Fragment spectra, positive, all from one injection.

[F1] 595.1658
very strong (>70%): m/z 325.0709 [C18H13O6+], 379.0806, 457.1117
strong (30-70%): m/z 337.0704 [C19H13O6+], 355.0796, 391.0816, 409.0922, 421.0903, 427.1020 [C22H19O9+], 439.1029
Interpretation: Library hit: Vicenin 2; C27H30O15; [M+H]+; O=c1cc(-c2ccc(O)cc2)oc2c(C3OC(CO)C(O)C(O)C3O)c(O)c(C3OC(CO)C(O)C(O)C3O)c(O)c12. The isomer 5,7-dihydroxy-3-(4-hydroxyphenyl)-6,8-bis[3,4,5-trihydroxy-6-(hydroxymethyl)oxan-2-yl]chromen-4-one (O=c1c(-c2ccc(O)cc2)coc2c(C3OC(CO)C(O)C(O)C3O)c(O)c(C3OC(CO)C(O)C(O)C3O)c(O)c12) fits about as well. Compound class: Phenylpropanoids and polyketides > Flavonoids. RT = 3.4 min

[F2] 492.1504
very strong (>70%): m/z 207.0652 [C11H11O4+]
strong (30-70%): m/z 124.0401 [C6H6NO2+], 175.0385 [C10H7O3+]
medium (10-30%): m/z 147.0437 [C9H7O2+], 208.0675
weak (<10%): m/z 119.0476, 137.0960, 165.0908, 176.0428, 351.1065
Interpretation: Likely formula C23H25NO11 ([M+H]+, ion C23H26NO11+). Likely class: Cinnamic acids and derivatives. RT = 3.4 min.
Possible structures for C23H25NO11 [M+H]+ (probability): COc1cc(C=CC(=O)OCC2OC(OC(=O)c3cccnc3)C(O)C(O)C2O)cc(OC)c1O (in silico): 0.21; something else: 0.79

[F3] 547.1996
very strong (>70%): m/z 385.1473 [C16H26NaO9+]
strong (30-70%): m/z 223.0938 [C10H16NaO4+], 547.1990 [precursor]
medium (10-30%): m/z 386.1504
weak (<10%): m/z 185.0403, 224.0973, 383.1324 [C16H24NaO9+], 387.1506
Interpretation: Likely formula C22H36O14 ([M+Na]+, ion C22H36NaO14+). RT = 3.4 min

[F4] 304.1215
very strong (>70%): m/z 181.0677 [C10H13OS+]
strong (30-70%): m/z 111.0258 [C6H7S+], 119.0858 [C9H11+], 151.0220 [C8H7OS+], 151.0575 [C9H11S+], 155.0170 [C7H7O2S+], 165.0908 [C10H13O2+]
medium (10-30%): m/z 123.0433, 137.0054 [C7H5OS+], 179.0517
Interpretation: Likely formula C13H21NO5S ([M+H]+, ion C13H22NO5S+). RT = 3.6 min

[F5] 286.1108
very strong (>70%): m/z 225.1127 [C12H17O4+ (loss of CH3NS)]
strong (30-70%): m/z 135.0812 [C9H11O+], 137.0594 [C8H9O2+], 152.0836 [C9H12O2+•]
medium (10-30%): m/z 166.1216, 179.1055, 183.0844 [C10H15OS+], 184.1323, 226.1154
weak (<10%): m/z 181.0723
Interpretation: The ion is C13H20NO4S+. Another ion of the same compound would help confirm this. RT = 3.6 min

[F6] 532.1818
very strong (>70%): m/z 382.1297 [C21H20NO6+], 496.1617 [C26H26NO9+ (loss of 2 H2O)]
strong (30-70%): m/z 351.0855 [C20H15O6+], 436.1398 [C24H22NO7+ (loss of C2H8O4)], 460.1386 [C26H22NO7+ (loss of H8O4)], 478.1499 [C26H24NO8+ (loss of 3 H2O)], 497.1641, 514.1716 [C26H28NO10+ (loss of H2O)]
medium (10-30%): m/z 137.0233 [C7H5O3+], 447.1086 [C25H19O8+ (loss of CH11NO3)]
Interpretation: Likely formula C26H29NO11 ([M+H]+, ion C26H30NO11+). RT = 3.7 min

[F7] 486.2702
very strong (>70%): m/z 124.1120 [C8H14N+], 486.2693 [precursor]
strong (30-70%): m/z 324.2172 [C18H30NO4+], 484.2551
medium (10-30%): m/z 325.2221
weak (<10%): m/z 93.0696 [C7H9+], 96.0815 [C6H10N+], 125.1164, 322.2026 [C18H28NO4+], 468.2648
Interpretation: The ion is C24H40NO9+. RT = 3.8 min

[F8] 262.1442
very strong (>70%): m/z 123.0804 [C8H11O+]
medium (10-30%): m/z 95.0862 [C7H11+], 140.1070 [C8H14NO+], 165.0909 [C10H13O2+ (loss of C5H7NO)], 262.1440 [precursor]
weak (<10%): m/z 93.0711, 119.0862 [C9H11+], 124.0846, 131.0844, 135.0807 [C9H11O+]
Interpretation: The ion is C15H20NO3+. RT = 3.8 min

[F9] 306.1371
very strong (>70%): m/z 157.0680 [C8H13OS+]
medium (10-30%): m/z 139.1119 [C9H15O+], 143.1059, 167.1065 [C10H15O2+], 185.1173 [C10H17O3+]
weak (<10%): m/z 122.0267, 158.0715, 159.0642, 181.0698, 217.0903 [C10H17O3S+ (loss of C3H7NO2)]
Interpretation: The ion is C13H24NO5S+. Likely class: Carboxylic acids and derivatives. RT = 3.9 min

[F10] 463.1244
very strong (>70%): m/z 313.0707 [C17H13O6+], 343.0814 [C18H15O7+]
strong (30-70%): m/z 303.0495 [C15H11O7+], 367.0807 [C20H15O7+ (loss of C2H8O4)]
medium (10-30%): m/z 314.0757, 344.0847, 353.1020 [C20H17O6+], 379.0795, 409.0918 [C22H17O8+ (loss of 3 H2O)], 427.1018 [C22H19O9+ (loss of 2 H2O)]
Interpretation: The ion is C22H23O11+. Likely class: Flavonoids. RT = 3.9 min

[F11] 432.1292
very strong (>70%): m/z 147.0445 [C9H7O2+]
medium (10-30%): m/z 124.0398 [C6H6NO2+], 268.0808
weak (<10%): m/z 106.0300, 119.0497 [C8H7O+], 121.0649, 123.0451, 148.0467, 250.0712 [C12H12NO5+], 303.0505 [C15H11O7+]
Interpretation: Likely formula C21H21NO9 ([M+H]+, ion C21H22NO9+). RT = 3.9 min.
Possible structures for C21H21NO9 [M+H]+ (probability): O=C(C=Cc1ccc(O)cc1)OC1OC(COC(=O)c2cccnc2)C(O)C(O)C1O (in silico): 0.15; O=C(C=Cc1ccc(O)cc1)OCC1OC(OC(=O)c2cccnc2)C(O)C(O)C1O (in silico): 0.04; something else: 0.81

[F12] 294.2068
very strong (>70%): m/z 93.0707 [C7H9+], 294.2068 [precursor]
strong (30-70%): m/z 110.0966 [C7H12N+], 292.1906
medium (10-30%): m/z 135.0763
weak (<10%): m/z 105.0457, 111.1023, 120.0819 [C8H10N+], 121.0647 [C8H9O+], 121.1010 [C9H13+]
Interpretation: The ion is C17H28NO3+. RT = 3.9 min

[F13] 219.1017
very strong (>70%): m/z 174.0671 [C11H10O2+•]
strong (30-70%): m/z 128.0617 [C10H8+•], 129.0693 [C10H9+ (loss of C3H6O3)], 131.0860 [C10H11+ (loss of C3H4O3)], 141.0700 [C11H9+ (loss of C2H6O3)], 145.0644 [C10H9O+ (loss of C3H6O2)], 157.0656 [C11H9O+ (loss of C2H6O2)], 158.0723 [C11H10O+•], 189.0899
medium (10-30%): m/z 186.0670 [C12H10O2+•]
Interpretation: The ion is C13H15O3+. RT = 3.9 min

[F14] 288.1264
very strong (>70%): m/z 183.0848 [C10H15OS+]
strong (30-70%): m/z 151.0575 [C9H11S+], 166.1229 [C10H16NO+], 184.1335 [C10H18NO2+]
medium (10-30%): m/z 111.0260 [C6H7S+], 119.0868, 139.0201, 156.0847 [C8H14NS+], 202.0898 [C9H16NO2S+ (loss of C4H6O2)], 288.1297 [precursor]
Interpretation: The ion is C13H22NO4S+. Likely class: Carboxylic acids and derivatives. RT = 4.0 min

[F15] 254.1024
very strong (>70%): m/z 208.0970 [C11H14NO3+ (loss of CH2O2)]
strong (30-70%): m/z 153.0424 [C7H7NO3+•]
medium (10-30%): m/z 136.0392 [C7H6NO2+], 154.0498 [C7H8NO3+], 164.0329, 209.0996
weak (<10%): m/z 124.0396 [C6H6NO2+], 152.0330, 164.1068 [C10H14NO+ (loss of C2H2O4)], 190.0884
Interpretation: Likely formula C12H15NO5 ([M+H]+, ion C12H16NO5+). RT = 4.0 min

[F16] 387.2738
very strong (>70%): m/z 205.1311 [C10H18N2NaO+]
medium (10-30%): m/z 178.1207 [C9H17NNaO+], 206.1335
weak (<10%): m/z 196.1301
Interpretation: The ion is C20H36N4NaO2+. RT = 4.1 min

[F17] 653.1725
very strong (>70%): m/z 273.0763 [C15H13O5+]
strong (30-70%): m/z 153.0185 [C7H5O4+]
medium (10-30%): m/z 274.0797, 337.1054
weak (<10%): m/z 127.0392 [C6H7O3+], 147.0453, 159.0279, 171.0289 [C7H7O5+], 195.0292, 338.1068
Interpretation: The ion is C29H33O17+. Likely class: Flavonoids. RT = 4.2 min

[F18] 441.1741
very strong (>70%): m/z 397.1842 [C18H30NaO8+ (loss of CO2)], 441.1736 [precursor]
medium (10-30%): m/z 289.0519, 355.1742 [C16H28NaO7+ (loss of C3H2O3)], 398.1866
weak (<10%): m/z 193.1194 [C10H18NaO2+], 245.0653 [C10H13O7+], 356.1784, 399.1884, 439.2310
Interpretation: Likely formula C19H30O10 ([M+Na]+, ion C19H30NaO10+). RT = 4.3 min

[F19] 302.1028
very strong (>70%): m/z 256.0974 [C15H14NO3+ (loss of CH2O2)]
medium (10-30%): m/z 103.0549 [C8H7+], 107.0504, 121.1021, 152.0347 [C7H6NO3+], 153.0402, 159.1191, 164.0347 [C8H6NO3+], 238.0866 [C15H12NO2+ (loss of CH2O2 + H2O)], 257.1002
Interpretation: Likely formula C16H15NO5 ([M+H]+, ion C16H16NO5+). Likely class: Carboxylic acids and derivatives. RT = 4.6 min.
Possible structures for C16H15NO5 [M+H]+ (probability): O=C(O)c1ccc(O)c(NC(Cc2ccccc2)C(=O)O)c1: 0.14; something else: 0.86

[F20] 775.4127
very strong (>70%): m/z 269.2273 [C20H29+]
strong (30-70%): m/z 85.0286 [C4H5O2+], 109.1016 [C8H13+], 129.0556 [C6H9O3+], 147.0655 [C6H11O4+], 173.1326 [C13H17+], 175.1486 [C13H19+], 287.2369 [C20H31O+]
medium (10-30%): m/z 147.1170 [C11H15+], 213.1634 [C16H21+]
Interpretation: Best ion formula, uncertain: C38H63O16+. RT = 4.6 min

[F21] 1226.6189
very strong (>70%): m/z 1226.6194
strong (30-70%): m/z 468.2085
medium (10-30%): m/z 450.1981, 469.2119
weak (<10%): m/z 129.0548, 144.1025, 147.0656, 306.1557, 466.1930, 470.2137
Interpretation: No annotation. RT = 4.6 min

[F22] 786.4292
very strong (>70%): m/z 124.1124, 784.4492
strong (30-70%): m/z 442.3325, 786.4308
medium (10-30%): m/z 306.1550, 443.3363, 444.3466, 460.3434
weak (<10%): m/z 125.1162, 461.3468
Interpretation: Unknown. RT = 4.7 min

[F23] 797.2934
very strong (>70%): m/z 147.0647 [C6H11O4+]
strong (30-70%): m/z 129.0546 [C6H9O3+], 145.0495 [C6H9O4+], 163.0603 [C6H11O5+], 293.1241 [C12H21O8+], 309.1194 [C12H21O9+]
medium (10-30%): m/z 85.0293 [C4H5O2+], 239.0909 [C12H15O5+], 273.0988, 275.1115
Interpretation: The ion is C30H53O24+. Likely class: Organooxygen compounds. RT = 4.7 min

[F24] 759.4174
very strong (>70%): m/z 129.0549 [C6H9O3+], 147.0648 [C6H11O4+], 271.2423 [C20H31+]
strong (30-70%): m/z 85.0291 [C4H5O2+], 149.1330 [C11H17+], 161.1323 [C12H17+], 175.1483 [C13H19+], 269.2266 [C20H29+], 287.2364 [C20H31O+]
medium (10-30%): m/z 133.1009 [C10H13+]
Interpretation: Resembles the [M+H]+ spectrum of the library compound (CC1OC(OC2C(CO)OC(OC3CCC4(C)C5CCC(C)(C(CO)OC6OC(CO)C(O)C(O)C6O)CC5=CCC4C3(C)C)C(O)C2O)C(O)C(O)C1O, m/z 793.4216); the precursor differs by -H2O2. So [M+H]+ of C38H62O15. Reads as H2O2 fewer. The link is tentative. RT = 4.8 min

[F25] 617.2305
very strong (>70%): m/z 129.0547 [C6H9O3+], 147.0657 [C6H11O4+], 540.0079
strong (30-70%): m/z 85.0294 [C4H5O2+], 111.0441 [C6H7O2+], 145.0503 [C6H9O4+], 239.0917 [C12H15O5+], 293.1234 [C12H21O8+], 477.9907, 558.0176
Interpretation: The ion is C24H41O18+. RT = 4.9 min

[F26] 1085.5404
very strong (>70%): m/z 147.0655 [C6H11O4+], 293.1236 [C12H21O8+]
strong (30-70%): m/z 129.0551 [C6H9O3+], 273.0973 [C12H17O7+], 309.1184 [C12H21O9+]
medium (10-30%): m/z 163.0606 [C6H11O5+], 239.0920 [C12H15O5+], 257.1025 [C12H17O6+], 271.2424 [C20H31+], 275.1127 [C12H19O7+]
Interpretation: [M+H]+ of Capsianoside ii (C50H84O25); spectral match. C=CC(C)(CCC=C(C)CCC=C(C)CCC=C(C)COC1OC(C)C(O)C(OC2OC(COC3OC(C)C(O)C(O)C3O)C(O)C(O)C2O)C1O)OC1OC(CO)C(O)C(O)C1OC1OC(CO)C(O)C(O)C1O Regioisomers cannot be ruled out by MS2. Compound class: Lipids and lipid-like molecules / Prenol lipids. RT = 5.0 min

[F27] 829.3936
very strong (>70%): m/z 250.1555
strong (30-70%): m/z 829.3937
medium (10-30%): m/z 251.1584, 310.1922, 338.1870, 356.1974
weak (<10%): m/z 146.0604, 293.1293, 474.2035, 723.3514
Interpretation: No annotation. RT = 5.0 min

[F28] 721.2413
very strong (>70%): m/z 127.0394 [C6H7O3+], 129.0549 [C6H9O3+], 145.0500 [C6H9O4+], 147.0651 [C6H11O4+], 231.0506 [C9H11O7+]
strong (30-70%): m/z 85.0293 [C4H5O2+], 111.0440 [C6H7O2+], 239.0919 [C12H15O5+], 249.0606 [C9H13O8+], 293.1237 [C12H21O8+]
Interpretation: Likely formula C27H44O22 ([M+H]+, ion C27H45O22+). Likely class: Organooxygen compounds. RT = 5.0 min

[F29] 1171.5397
very strong (>70%): m/z 249.0607 [C9H13O8+], 293.1236 [C12H21O8+]
strong (30-70%): m/z 129.0551 [C6H9O3+], 145.0496 [C6H9O4+], 147.0655 [C6H11O4+], 231.0503 [C9H11O7+], 271.2424 [C20H31+], 359.0981 [C15H19O10+], 395.1190 [C15H23O12+]
medium (10-30%): m/z 127.0394 [C6H7O3+]
Interpretation: The ion is C53H87O28+. Likely class: Prenol lipids. RT = 5.1 min

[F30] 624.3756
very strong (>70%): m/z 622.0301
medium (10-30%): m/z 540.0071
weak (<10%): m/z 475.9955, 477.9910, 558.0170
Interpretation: No annotation. RT = 5.1 min

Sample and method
Source given for the study: food metagenome
Acquired on: maXis
Preparation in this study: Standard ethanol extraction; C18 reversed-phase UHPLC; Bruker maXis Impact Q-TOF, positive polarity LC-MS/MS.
Run details: material: mini orange bell pepper; extract: ethanol; method: C18 RP-UHPLC, positive mode LC-MS/MS, Bruker maXis Impact
Dataset: GFOP - Food - Plate2 fruit vegetable
